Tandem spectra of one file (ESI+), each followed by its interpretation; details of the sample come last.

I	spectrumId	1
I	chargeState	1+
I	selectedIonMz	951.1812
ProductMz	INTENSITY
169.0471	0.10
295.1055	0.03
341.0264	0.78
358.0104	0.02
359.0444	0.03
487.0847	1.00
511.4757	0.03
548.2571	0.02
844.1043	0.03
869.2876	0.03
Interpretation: Composition C42H40NaO24+; not identified further. Class: Flavonoids. (p = 0.95). RT = 271 s.
Annotated peaks: m/z 169.0471 C6H10NaO4+; m/z 341.0264 C15H10NaO8+; m/z 487.0847 C21H20NaO12+

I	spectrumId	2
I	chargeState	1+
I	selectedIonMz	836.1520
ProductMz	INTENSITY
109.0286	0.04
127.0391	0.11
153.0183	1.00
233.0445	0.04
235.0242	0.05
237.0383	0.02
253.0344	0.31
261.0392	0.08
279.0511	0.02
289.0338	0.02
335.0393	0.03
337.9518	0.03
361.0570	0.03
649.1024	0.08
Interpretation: Ion C35H34NO23+, likely [M+NH4]+ of C35H30O23; structure open. Class: Tannins. (p = 0.96). RT = 273 s.
Annotated peaks: m/z 127.0391 C6H7O3+; m/z 153.0183 C7H5O4+; m/z 233.0445 C12H9O5+; m/z 235.0242 C11H7O6+; m/z 253.0344 C11H9O7+; m/z 261.0392 C13H9O6+; m/z 649.1024 C28H25O18+

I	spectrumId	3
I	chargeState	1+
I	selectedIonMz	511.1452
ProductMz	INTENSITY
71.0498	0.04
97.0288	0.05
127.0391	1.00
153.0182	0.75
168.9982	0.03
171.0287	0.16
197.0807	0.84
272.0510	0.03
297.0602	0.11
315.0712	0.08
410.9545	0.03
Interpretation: Composition C23H27O13+; not identified further. (p = 0.99). RT = 283 s.
Annotated peaks: m/z 97.0288 C5H5O2+; m/z 127.0391 C6H7O3+; m/z 153.0182 C7H5O4+; m/z 171.0287 C7H7O5+; m/z 197.0807 C10H13O4+; m/z 297.0602 C13H13O8+; m/z 315.0712 C13H15O9+

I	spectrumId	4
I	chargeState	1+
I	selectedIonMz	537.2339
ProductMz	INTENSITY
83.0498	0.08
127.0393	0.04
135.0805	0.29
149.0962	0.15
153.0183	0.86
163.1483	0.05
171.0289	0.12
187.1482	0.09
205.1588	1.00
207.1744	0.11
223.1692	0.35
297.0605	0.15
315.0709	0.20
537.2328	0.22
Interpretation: Level 3: related to the [M+H]+ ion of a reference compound, CC1=C(CCC(C)OC2OC(COC(=O)c3cc(O)c(O)c(O)c3)C(O)C(O)C2O)C(C)(C)CC(=O)C1, with +C (+12.0000 Da). Ion C27H37O11+, neutral C27H36O11. The formula is firmer than the structure. RT = 291 s.
Annotated peaks: m/z 83.0498 C5H7O+; m/z 127.0393 C6H7O3+; m/z 135.0805 C9H11O+; m/z 149.0962 C10H13O+; m/z 153.0183 C7H5O4+; m/z 163.1483 C12H19+; m/z 171.0289 C7H7O5+; m/z 187.1482 C14H19+; m/z 205.1588 C14H21O+; m/z 223.1692 C14H23O2+; m/z 297.0605 C13H13O8+; m/z 315.0709 C13H15O9+; m/z 537.2328 C27H37O11+ (precursor)

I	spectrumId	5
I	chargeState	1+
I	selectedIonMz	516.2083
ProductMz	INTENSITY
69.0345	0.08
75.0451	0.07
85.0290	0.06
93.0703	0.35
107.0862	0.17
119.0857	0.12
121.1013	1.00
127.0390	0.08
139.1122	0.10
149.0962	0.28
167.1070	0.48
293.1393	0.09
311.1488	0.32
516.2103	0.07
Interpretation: Ion C23H34NO12+, likely [M+NH4]+ of C23H30O12; structure open. Class: Saccharolipids. (p = 0.97). RT = 293 s.
Ranked candidates for C23H30O12 [M+NH4]+: Eucaglobulin, CC(C)(O)C1CC=C(C(=O)OCC2OC(OC(=O)c3cc(O)c(O)c(O)c3)C(O)C(O)C2O)CC1: 26%; Eucalmaidin B, CC(C)(O)C1CC=C(C(=O)OCC2OC(Oc3c(O)cc(C(=O)O)cc3O)C(O)C(O)C2O)CC1: 10%; cypellocarpin A, CC(C)(O)C1CC=C(C(=O)OCC2OC(Oc3cc(C(=O)O)cc(O)c3O)C(O)C(O)C2O)CC1: 9%; something else: 55%
Annotated peaks: m/z 69.0345 C4H5O+; m/z 75.0451 C3H7O2+; m/z 85.0290 C4H5O2+; m/z 93.0703 C7H9+; m/z 107.0862 C8H11+; m/z 119.0857 C9H11+; m/z 121.1013 C9H13+; m/z 127.0390 C6H7O3+; m/z 139.1122 C9H15O+; m/z 149.0962 C10H13O+; m/z 167.1070 C10H15O2+; m/z 293.1393 C16H21O5+; m/z 311.1488 C16H23O6+; m/z 516.2103 C23H34NO12+ (precursor)

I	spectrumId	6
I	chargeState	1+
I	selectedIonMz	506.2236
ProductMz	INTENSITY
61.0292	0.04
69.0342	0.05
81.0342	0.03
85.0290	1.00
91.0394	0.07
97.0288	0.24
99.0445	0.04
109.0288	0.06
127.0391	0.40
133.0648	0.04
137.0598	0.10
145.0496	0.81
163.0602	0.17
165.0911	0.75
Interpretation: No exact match. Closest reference: Glucopyranoside, 2-hydroxy-4-(2-propen-1-yl)phenyl 6-O-beta-D-glucopyranosyl-, CC=Cc1ccc(OC2OC(COC3OC(CO)C(O)C(O)C3O)C(O)C(O)C2O)c(O)c1 ([M+NH4]+ 492.2076), shifted by +14.0157 (+CH2). So [M+NH4]+ of C22H32O12. Probably one more CH2 (methylated form or homolog); the site is not known. The formula is firmer than the structure. RT = 272 s.
Annotated peaks: m/z 81.0342 C5H5O+; m/z 85.0290 C4H5O2+; m/z 91.0394 C3H7O3+; m/z 97.0288 C5H5O2+; m/z 99.0445 C5H7O2+; m/z 109.0288 C6H5O2+; m/z 127.0391 C6H7O3+; m/z 133.0648 C9H9O+; m/z 137.0598 C8H9O2+; m/z 145.0496 C6H9O4+; m/z 163.0602 C6H11O5+; m/z 165.0911 C10H13O2+

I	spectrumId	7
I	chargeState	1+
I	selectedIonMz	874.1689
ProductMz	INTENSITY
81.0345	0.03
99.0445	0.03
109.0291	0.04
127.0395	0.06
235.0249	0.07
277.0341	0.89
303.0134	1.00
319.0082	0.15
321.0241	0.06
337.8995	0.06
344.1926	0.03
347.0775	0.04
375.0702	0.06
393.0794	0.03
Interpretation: Ion C38H36NO23+, likely [M+NH4]+ of C38H32O23; structure open. Class: Tannins. (p = 0.94). RT = 300 s.
Annotated peaks: m/z 109.0291 C6H5O2+; m/z 127.0395 C6H7O3+; m/z 235.0249 C11H7O6+; m/z 277.0341 C13H9O7+; m/z 321.0241 C14H9O9+

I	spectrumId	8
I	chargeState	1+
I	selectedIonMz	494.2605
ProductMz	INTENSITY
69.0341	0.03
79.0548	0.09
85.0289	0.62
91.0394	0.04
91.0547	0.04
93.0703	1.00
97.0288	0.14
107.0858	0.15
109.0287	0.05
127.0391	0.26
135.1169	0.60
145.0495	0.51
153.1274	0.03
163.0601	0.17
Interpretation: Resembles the [M+NH4]+ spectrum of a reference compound (CC1(C)C2CC=C(COC3OC(COC4OCC(O)(CO)C4O)C(O)C(O)C3O)C1C2, m/z 464.2490); the precursor differs by +CH2O. Ion C22H40NO11+, neutral C22H36O11. The scaffold is a hypothesis. RT = 297 s.
Annotated peaks: m/z 69.0341 C4H5O+; m/z 79.0548 C6H7+; m/z 85.0289 C4H5O2+; m/z 91.0394 C3H7O3+; m/z 91.0547 C7H7+; m/z 93.0703 C7H9+; m/z 97.0288 C5H5O2+; m/z 107.0858 C8H11+; m/z 109.0287 C6H5O2+; m/z 127.0391 C6H7O3+; m/z 135.1169 C10H15+; m/z 145.0495 C6H9O4+; m/z 163.0601 C6H11O5+

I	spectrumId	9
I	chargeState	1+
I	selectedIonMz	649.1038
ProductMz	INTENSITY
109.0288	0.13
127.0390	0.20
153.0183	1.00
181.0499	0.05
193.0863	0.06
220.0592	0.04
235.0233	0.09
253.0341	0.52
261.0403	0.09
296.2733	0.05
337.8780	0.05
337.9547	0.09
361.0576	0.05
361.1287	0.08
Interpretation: Ion C28H25O18+, likely [M+H]+ of C28H24O18; structure open. (p = 0.95). RT = 274 s.
Ranked candidates for C28H24O18 [M+H]+: O=C(O)C1(O)CC(O)(C(=O)c2cc(O)c(O)c(O)c2)C(O)(C(=O)c2cc(O)c(O)c(O)c2)C(O)(C(=O)c2cc(O)c(O)c(O)c2)C1: 17%; O=C(O)C1(O)CC(O)C(O)C(O)(C(=O)c2cc(O)c(O)c(O)c2)C1(C(=O)c1cc(O)c(O)c(O)c1)C(=O)c1cc(O)c(O)c(O)c1: 5%; 3,4,5-tri-O-galloylquinic acid, O=C(OC1CC(O)(C(=O)O)CC(OC(=O)c2cc(O)c(O)c(O)c2)C1OC(=O)c1cc(O)c(O)c(O)c1)c1cc(O)c(O)c(O)c1: 3%; something else: 75%
Annotated peaks: m/z 109.0288 C6H5O2+; m/z 127.0390 C6H7O3+; m/z 153.0183 C7H5O4+; m/z 181.0499 C9H9O4+; m/z 193.0863 C11H13O3+; m/z 235.0233 C11H7O6+; m/z 253.0341 C11H9O7+; m/z 261.0403 C13H9O6+; m/z 361.0576 C17H13O9+

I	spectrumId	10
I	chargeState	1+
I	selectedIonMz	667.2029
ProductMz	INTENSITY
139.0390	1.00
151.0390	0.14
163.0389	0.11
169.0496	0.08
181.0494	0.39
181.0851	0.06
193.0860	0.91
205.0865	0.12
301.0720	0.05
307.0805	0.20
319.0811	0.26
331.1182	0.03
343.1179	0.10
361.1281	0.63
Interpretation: Ion C34H35O14+, likely [M+H]+ of C34H34O14; structure open. Class: Flavonoids. (p = 0.98). RT = 295 s.
Annotated peaks: m/z 139.0390 C7H7O3+; m/z 151.0390 C8H7O3+; m/z 163.0389 C9H7O3+; m/z 169.0496 C8H9O4+; m/z 181.0494 C9H9O4+; m/z 193.0860 C11H13O3+; m/z 205.0865 C12H13O3+; m/z 301.0720 C16H13O6+; m/z 319.0811 C16H15O7+; m/z 343.1179 C19H19O6+; m/z 361.1281 C19H21O7+

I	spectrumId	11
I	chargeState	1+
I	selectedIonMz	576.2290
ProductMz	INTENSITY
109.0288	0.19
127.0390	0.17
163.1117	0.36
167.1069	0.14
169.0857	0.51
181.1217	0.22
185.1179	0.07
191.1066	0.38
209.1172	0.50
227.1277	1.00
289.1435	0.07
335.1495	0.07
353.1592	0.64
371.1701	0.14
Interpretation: C25H38NO14+ fits the precursor and fragments; [M+NH4]+ of C25H34O14. Structure not assigned. RT = 287 s.
Annotated peaks: m/z 109.0288 C6H5O2+; m/z 127.0390 C6H7O3+; m/z 163.1117 C11H15O+; m/z 167.1069 C10H15O2+; m/z 169.0857 C9H13O3+; m/z 181.1217 C11H17O2+; m/z 185.1179 C10H17O3+; m/z 191.1066 C12H15O2+; m/z 209.1172 C12H17O3+; m/z 227.1277 C12H19O4+; m/z 289.1435 C17H21O4+; m/z 335.1495 C18H23O6+; m/z 353.1592 C18H25O7+; m/z 371.1701 C18H27O8+

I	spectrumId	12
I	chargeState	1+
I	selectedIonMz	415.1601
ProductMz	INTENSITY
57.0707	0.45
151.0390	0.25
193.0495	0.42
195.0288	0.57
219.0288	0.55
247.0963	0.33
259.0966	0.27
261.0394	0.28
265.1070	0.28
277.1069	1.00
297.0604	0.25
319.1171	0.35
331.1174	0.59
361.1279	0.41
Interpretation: Ion C19H27O10+, likely [M+H]+ of C19H26O10; structure open. Class: Organooxygen compounds. (p = 0.99). RT = 283 s.
Annotated peaks: m/z 57.0707 C4H9+; m/z 151.0390 C8H7O3+; m/z 193.0495 C10H9O4+; m/z 195.0288 C9H7O5+; m/z 219.0288 C11H7O5+; m/z 247.0963 C14H15O4+; m/z 265.1070 C14H17O5+; m/z 277.1069 C15H17O5+; m/z 297.0604 C13H13O8+; m/z 319.1171 C17H19O6+ (loss of C2H8O4); m/z 331.1174 C18H19O6+ (loss of CH8O4); m/z 361.1279 C19H21O7+ (loss of 3 H2O)

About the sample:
Source: Myrtus communis
MS platform: Orbitrap Fusion
Study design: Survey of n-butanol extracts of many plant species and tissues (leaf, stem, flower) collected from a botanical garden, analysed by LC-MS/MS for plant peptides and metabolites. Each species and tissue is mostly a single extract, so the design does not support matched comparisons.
Material: leaf
Setting: botanical garden, adult live plants
Study: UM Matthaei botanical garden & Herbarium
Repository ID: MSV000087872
